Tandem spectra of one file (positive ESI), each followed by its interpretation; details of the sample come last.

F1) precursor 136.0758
[90.9477,2],[91.0542,100] C7H7+ (CH3NO lost),[92.0575,4],[107.0491,3],[109.0647,3],[118.0651,6] C8H8N+ (H2O lost),[119.0492,69] C8H7O+ (NH3 lost),[120.0525,4],[136.0757,97] C8H10NO+ precursor
Interpretation: Ion formula C8H10NO+; adduct and structure open. May be an in-source fragment. Confidence 1.00. Retention 83 s.

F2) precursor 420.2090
[60.0447,31] C2H6NO+,[86.0964,77] C5H12N+,[87.0554,8] C3H7N2O+,[133.0608,100] C4H9N2O3+,[155.1179,7] C8H15N2O+,[157.0608,12] C6H9N2O3+,[173.1284,26] C8H17N2O2+,[175.0712,12] C6H11N2O4+,[183.1129,25] C9H15N2O2+,[185.0557,37] C7H9N2O4+,[201.1232,12] C9H17N2O3+,[202.0821,34] C7H12N3O4+,[203.0661,63] C7H11N2O5+,[220.0927,62] C7H14N3O5+,[270.1443,9] C12H20N3O4+,[271.1033,8] C10H15N4O5+,[289.1140,7] C10H17N4O6+,[307.1252,8] C10H19N4O7+
Interpretation: Ion C16H30N5O8+, likely [M+H]+ of C16H29N5O8; structure open. Likely class: Polypeptides. Confidence 1.00. Retention 85 s.
Candidates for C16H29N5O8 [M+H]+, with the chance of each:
CC(C)CC(N)C(=O)NC(CO)C(=O)NC(CO)C(=O)NC(CC(N)=O)C(=O)O (in silico): 0.15
CCC(C)C(N)C(=O)NC(CO)C(=O)NC(CO)C(=O)NC(CC(N)=O)C(=O)O (in silico): 0.03
other: 0.82

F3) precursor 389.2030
[70.0652,12] C4H8N+,[72.0808,100] C4H10N+,[84.0808,31] C5H10N+,[86.0964,27] C5H12N+,[129.0655,9] C5H9N2O2+,[129.1022,55] C6H13N2O+,[130.0499,29] C5H8NO3+,[130.0863,14] C6H12NO2+,[147.0764,46] C5H11N2O3+,[147.1128,24] C6H15N2O2+,[171.1491,83] C9H19N2O+,[191.0656,9] C6H11N2O5+,[196.1445,21] C10H18N3O+,[197.1284,22] C10H17N2O2+,[199.1440,12] C10H19N2O2+,[214.1549,14] C10H20N3O2+,[215.1031,9] C9H15N2O4+,[215.1387,18] C10H19N2O3+
Interpretation: Ion C16H29N4O7+, likely [M+H]+ of C16H28N4O7; structure open. Confidence 0.99. Retention 88 s.

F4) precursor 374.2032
[70.0653,19] C4H8N+,[72.0808,9] C4H10N+,[84.0444,7] C4H6NO+,[84.0808,18] C5H10N+,[86.0964,100] C5H12N+,[129.1022,39] C6H13N2O+,[130.0499,7] C5H8NO3+,[131.1179,26] C6H15N2O+,[133.0607,15] C4H9N2O3+,[147.0764,12] C5H11N2O3+,[147.1127,14] C6H15N2O2+,[197.1284,7] C10H17N2O2+,[200.1392,13] C9H18N3O2+,[201.1234,11] C9H17N2O3+,[215.1391,12] C10H19N2O3+,[225.1232,8] C11H17N2O3+,[243.1088,10] C9H15N4O4+,[244.0925,10] C9H14N3O5+
Interpretation: Ion C15H28N5O6+, likely [M+H]+ of C15H27N5O6; structure open. Likely class: Polypeptides. Confidence 0.99. Retention 88 s.

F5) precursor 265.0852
[56.0499,22] C3H6N+,[61.0109,20] C2H5S+,[86.0965,9] C5H12N+,[88.0394,50] C3H6NO2+,[104.0528,50] C4H10NS+,[133.0318,37] C5H9O2S+,[136.0757,10] C8H10NO+,[150.0584,100] C5H12NO2S+,[153.0659,16] C7H9N2O2+,[157.0609,13] C6H9N2O3+,[159.0587,20] C6H11N2OS+,[171.0765,50] C7H11N2O3+ (C2H6O2S lost),[182.0448,15] C8H8NO4+ (CH9NOS lost),[184.0428,13] C8H10NO2S+ (CH7NO3 lost),[187.0535,9] C7H11N2O2S+ (C2H6O3 lost),[205.0643,17] C7H13N2O3S+ (C2H4O2 lost),[217.0817,9] C8H13N2O5+ (CH4S lost),[219.0798,11] C8H15N2O3S+ (CH2O2 lost)
Interpretation: Ion C9H17N2O5S+, likely [M+H]+ of C9H16N2O5S; structure open. Likely class: Carboxylic acids and derivatives. Confidence 1.00. Retention 90 s.
Candidates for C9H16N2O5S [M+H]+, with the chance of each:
Asp-Met, CSCCC(NC(=O)C(N)CC(=O)O)C(=O)O: 0.47
other: 0.53

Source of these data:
Study organism: Mammalia
Acquired on: Q Exactive
Study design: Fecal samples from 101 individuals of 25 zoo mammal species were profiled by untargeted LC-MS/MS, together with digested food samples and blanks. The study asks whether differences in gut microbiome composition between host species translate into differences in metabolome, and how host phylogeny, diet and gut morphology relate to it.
Extract: 50% methanol
Material: in vitro digested food
Method: LC-MS/MS, Q Exactive, DDA
Dataset: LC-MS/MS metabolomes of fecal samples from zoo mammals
